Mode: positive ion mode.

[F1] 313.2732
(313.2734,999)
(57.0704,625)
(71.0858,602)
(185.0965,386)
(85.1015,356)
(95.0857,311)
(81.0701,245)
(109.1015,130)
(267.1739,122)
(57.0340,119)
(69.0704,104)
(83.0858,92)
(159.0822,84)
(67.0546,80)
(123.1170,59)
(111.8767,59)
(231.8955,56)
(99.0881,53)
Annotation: Ion formula C19H37O3+; adduct and structure open. Likely class: Glycerolipids. Possibly formed in the source. Confidence 0.96. Retention time: 372 s.
Peak formulas, by exact mass: 313.2734 = C19H37O3+ (precursor); 123.1170 = C9H15+; 109.1015 = C8H13+; 95.0857 = C7H11+; 85.1015 = C6H13+; 83.0858 = C6H11+; 81.0701 = C6H9+; 71.0858 = C5H11+; 69.0704 = C5H9+; 67.0546 = C5H7+; 57.0704 = C4H9+; 57.0340 = C3H5O+

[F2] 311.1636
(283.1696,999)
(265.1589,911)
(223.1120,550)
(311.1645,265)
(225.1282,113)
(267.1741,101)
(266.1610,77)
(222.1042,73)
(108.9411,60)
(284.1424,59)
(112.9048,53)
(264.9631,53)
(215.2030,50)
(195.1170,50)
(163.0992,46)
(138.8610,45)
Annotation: Ion formula C20H23O3+; adduct and structure open. Confidence 0.97. Retention time: 381 s.
Peak formulas, by exact mass: 311.1645 = C20H23O3+ (precursor); 283.1696 = C19H23O2+; 267.1741 = C19H23O+; 265.1589 = C19H21O+; 225.1282 = C16H17O+; 223.1120 = C16H15O+; 195.1170 = C15H15+

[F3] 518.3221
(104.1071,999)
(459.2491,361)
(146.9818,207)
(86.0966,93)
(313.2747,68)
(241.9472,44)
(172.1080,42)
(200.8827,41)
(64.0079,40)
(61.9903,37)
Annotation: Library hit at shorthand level: LPC 16:0 | C24H50NO7P | [M+Na]+. Class: lysophosphatidylcholine. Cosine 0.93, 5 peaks. Retention time: 373 s.
Peak formulas, by exact mass: 459.2491 = C21H41NaO7P+; 313.2747 = C19H37O3+; 146.9818 = C2H5NaO4P+; 104.1071 = C5H14NO+; 86.0966 = C5H12N+

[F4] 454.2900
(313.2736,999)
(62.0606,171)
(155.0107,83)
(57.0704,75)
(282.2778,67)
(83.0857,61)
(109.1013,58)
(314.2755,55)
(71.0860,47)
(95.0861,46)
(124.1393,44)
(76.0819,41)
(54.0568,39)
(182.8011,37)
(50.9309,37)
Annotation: Lipid: LPE 16:0 (C21H44NO7P, [M+H]+). Retention time: 369 s.
Peak formulas, by exact mass: 313.2736 = C19H37O3+; 155.0107 = C3H8O5P+; 109.1013 = C8H13+; 95.0861 = C7H11+; 83.0857 = C6H11+; 71.0860 = C5H11+; 62.0606 = C2H8NO+; 57.0704 = C4H9+

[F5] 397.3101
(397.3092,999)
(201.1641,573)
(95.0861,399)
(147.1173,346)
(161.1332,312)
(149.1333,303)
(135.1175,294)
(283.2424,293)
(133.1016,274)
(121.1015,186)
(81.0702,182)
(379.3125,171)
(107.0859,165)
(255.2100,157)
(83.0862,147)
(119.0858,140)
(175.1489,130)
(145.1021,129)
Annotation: Ion formula C27H41O2+; adduct and structure open. Likely class: Steroids and steroid derivatives. Confidence 0.99. Retention time: 370 s.
Peak formulas, by exact mass: 397.3092 = C27H41O2+ (precursor); 283.2424 = C21H31+; 255.2100 = C19H27+; 201.1641 = C15H21+; 175.1489 = C13H19+; 161.1332 = C12H17+; 149.1333 = C11H17+; 147.1173 = C11H15+; 145.1021 = C11H13+; 135.1175 = C10H15+; 133.1016 = C10H13+; 121.1015 = C9H13+; 119.0858 = C9H11+; 107.0859 = C8H11+; 95.0861 = C7H11+; 83.0862 = C6H11+; 81.0702 = C6H9+

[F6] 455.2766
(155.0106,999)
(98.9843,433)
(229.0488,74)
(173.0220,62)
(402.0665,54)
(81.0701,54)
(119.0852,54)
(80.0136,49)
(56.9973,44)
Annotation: Likely formula C21H43O8P ([M+H]+, ion C21H44O8P+). Likely class: Glycerophospholipids. Confidence 0.94. Retention time: 375 s.
Peak formulas, by exact mass: 173.0220 = C3H10O6P+; 155.0106 = C3H8O5P+; 119.0852 = C9H11+; 98.9843 = H4O4P+; 81.0701 = C6H9+; 56.9973 = C2HO2+

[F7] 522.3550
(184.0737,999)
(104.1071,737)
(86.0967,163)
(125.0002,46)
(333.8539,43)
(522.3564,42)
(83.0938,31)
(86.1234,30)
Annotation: [M+H]+ of LPC 18:1, C26H52NO7P (rule-based lipid annotation). The chain is known only by its carbons and double bonds. Retention time: 383 s.
Peak formulas, by exact mass: 522.3564 = C26H53NO7P+ (precursor); 184.0737 = C5H15NO4P+; 125.0002 = C2H6O4P+; 104.1071 = C5H14NO+; 86.0967 = C5H12N+

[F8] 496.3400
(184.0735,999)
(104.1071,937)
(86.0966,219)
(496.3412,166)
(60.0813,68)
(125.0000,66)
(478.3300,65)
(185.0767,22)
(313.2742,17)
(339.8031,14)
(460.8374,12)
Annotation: [M+H]+ of LPC 16:0, C24H50NO7P (rule-based lipid annotation). Retention time: 374 s.
Peak formulas, by exact mass: 496.3412 = C24H51NO7P+ (precursor); 478.3300 = C24H49NO6P+; 184.0735 = C5H15NO4P+; 125.0000 = C2H6O4P+; 104.1071 = C5H14NO+; 86.0966 = C5H12N+; 60.0813 = C3H10N+

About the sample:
Source: Rattus norvegicus
Instrument: Q Exactive
Preparation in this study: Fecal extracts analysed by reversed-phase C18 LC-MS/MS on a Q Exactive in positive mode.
Run details: material: feces; setting: chronic disruption of rhythms; treatment: control diet
Dataset: ONR Primary - Rat - fecal
